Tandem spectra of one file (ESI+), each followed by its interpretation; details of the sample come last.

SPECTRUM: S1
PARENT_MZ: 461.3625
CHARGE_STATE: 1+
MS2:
55.055; I=4 C4H7+
67.055; I=8 C5H7+
69.071; I=8 C5H9+
79.055; I=4 C6H7+
81.071; I=10 C6H9+
83.086; I=3 C6H11+
91.055; I=7 C7H7+
93.070; I=15 C7H9+
95.086; I=23 C7H11+
105.070; I=9 C8H9+
107.086; I=30 C8H11+
109.102; I=11 C8H13+
119.049; I=4 C8H7O+
119.086; I=8 C9H11+
121.102; I=24 C9H13+
123.117; I=8 C9H15+
133.101; I=9 C10H13+
135.117; I=8 C10H15+
147.044; I=13 C9H7O2+
147.117; I=7 C11H15+
149.133; I=35 C11H17+
161.132; I=4 C12H17+
175.148; I=4 C13H19+
177.164; I=3 C13H21+
203.180; I=11 C15H23+
425.342; I=3 C29H45O2+ (loss of 2 H2O)
443.353; I=15 C29H47O3+ (loss of H2O)
461.363; I=100 C29H49O4+ precursor
$$$$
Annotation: Composition C29H49O4+; not identified further. Confidence 0.99. Energy setting: 27.5.

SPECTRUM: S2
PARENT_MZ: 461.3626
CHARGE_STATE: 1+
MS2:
67.055; I=15 C5H7+
69.071; I=17 C5H9+
81.071; I=38 C6H9+
93.070; I=19 C7H9+
95.086; I=63 C7H11+
105.070; I=13 C8H9+
107.086; I=31 C8H11+
109.102; I=36 C8H13+
111.081; I=16 C7H11O+
119.086; I=24 C9H11+
121.101; I=32 C9H13+
123.117; I=31 C9H15+
133.101; I=20 C10H13+
135.117; I=24 C10H15+
137.133; I=18 C10H17+
145.101; I=13 C11H13+
147.117; I=14 C11H15+
149.133; I=13 C11H17+
159.117; I=17 C12H15+
161.133; I=14 C12H17+
189.164; I=14 C14H21+
201.164; I=24 C15H21+
207.174; I=28 C14H23O+
219.174; I=15 C15H23O+
397.346; I=12
425.341; I=15 C29H45O2+ (loss of 2 H2O)
443.352; I=31 C29H47O3+ (loss of H2O)
461.363; I=100 C29H49O4+ precursor
$$$$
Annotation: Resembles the [M+H-H2O]+ spectrum of Protopanaxatriol (CC(C)=CCCC(C)(O)C1CCC2(C)C1C(O)CC1C3(C)CCC(O)C(C)(C)C3C(O)CC12C, m/z 459.3833); the precursor differs by +O -CH2. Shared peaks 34, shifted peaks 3. Ion formula C29H49O4+. The formula is firmer than the structure. Energy setting: 27.5.

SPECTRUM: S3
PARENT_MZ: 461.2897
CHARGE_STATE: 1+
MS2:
55.055; I=15 C4H7+
67.055; I=44 C5H7+
69.071; I=14 C5H9+
79.055; I=35 C6H7+
81.034; I=59 C5H5O+
81.071; I=50 C6H9+
83.050; I=7 C5H7O+
83.086; I=18 C6H11+
91.055; I=34 C7H7+
93.070; I=37 C7H9+
95.050; I=27 C6H7O+
95.086; I=14 C7H11+
105.070; I=21 C8H9+
107.050; I=7 C7H7O+
107.086; I=23 C8H11+
111.081; I=8 C7H11O+
117.070; I=7 C9H9+
119.086; I=14 C9H11+
121.102; I=12 C9H13+
129.070; I=12 C10H9+
131.086; I=17 C10H11+
149.133; I=17 C11H17+
157.101; I=7 C12H13+
159.117; I=10 C12H15+
193.123; I=21 C12H17O2+
369.242; I=11 C24H33O3+ (loss of C3H8O3)
443.280; I=11 C27H39O5+ (loss of H2O)
461.290; I=100 C27H41O6+ precursor
$$$$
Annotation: Composition C27H41O6+; not identified further. Confidence 0.97. Energy setting: 27.5.

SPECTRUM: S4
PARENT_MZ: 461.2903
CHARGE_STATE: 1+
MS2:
55.055; I=18 C4H7+
67.055; I=47 C5H7+
69.071; I=10 C5H9+
79.055; I=36 C6H7+
81.034; I=40 C5H5O+
81.071; I=44 C6H9+
83.086; I=18 C6H11+
91.055; I=32 C7H7+
93.071; I=34 C7H9+
95.050; I=26 C6H7O+
95.086; I=18 C7H11+
105.070; I=22 C8H9+
107.049; I=11 C7H7O+
107.086; I=18 C8H11+
117.070; I=14 C9H9+
119.086; I=15 C9H11+
121.065; I=11 C8H9O+
121.102; I=11 C9H13+
129.070; I=12 C10H9+
131.086; I=19 C10H11+
133.101; I=13 C10H13+
145.065; I=10 C10H9O+
149.133; I=15 C11H17+
193.122; I=11 C12H17O2+
351.233; I=10 C24H31O2+
369.243; I=18 C24H33O3+ (loss of C3H8O3)
443.279; I=25 C27H39O5+ (loss of H2O)
461.290; I=100 C27H41O6+ precursor
$$$$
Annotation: Composition C27H41O6+; not identified further. Confidence 0.97. Energy setting: 27.5.

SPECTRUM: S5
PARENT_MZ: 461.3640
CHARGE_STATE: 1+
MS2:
55.055; I=20 C4H7+
67.055; I=29 C5H7+
69.071; I=27 C5H9+
79.055; I=22 C6H7+
81.071; I=50 C6H9+
91.055; I=19 C7H7+
93.070; I=35 C7H9+
95.086; I=42 C7H11+
105.070; I=30 C8H9+
107.086; I=49 C8H11+
109.065; I=33 C7H9O+
109.102; I=29 C8H13+
111.081; I=51 C7H11O+
119.086; I=46 C9H11+
121.101; I=27 C9H13+
133.101; I=36 C10H13+
135.117; I=37 C10H15+
145.101; I=19 C11H13+
147.117; I=25 C11H15+
159.117; I=18 C12H15+
189.164; I=48 C14H21+
207.174; I=100 C14H23O+
239.164; I=44 C14H23O3+
299.237; I=62 C21H31O+
317.248; I=54 C21H33O2+
335.257; I=21
443.352; I=38 C29H47O3+ (loss of H2O)
461.363; I=23 C29H49O4+ precursor
$$$$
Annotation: Likely formula C29H48O4 ([M+H]+, ion C29H49O4+). Confidence 0.71. Energy setting: 27.5.
Candidates for C29H48O4 [M+H]+, with the chance of each: CC(O)C12CCC(C)(O1)C1CCC3(C)C1C(CC1C4(C)CCC(O)C(C)(C)C4CCC13C)O2: 32%; none of these: 68%

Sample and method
Organism listed for the study: Camellia sinensis
Instrument: Q Exactive
Project: Reference metabolome of Camellia sinensis, several tissues, redundant spectra removed
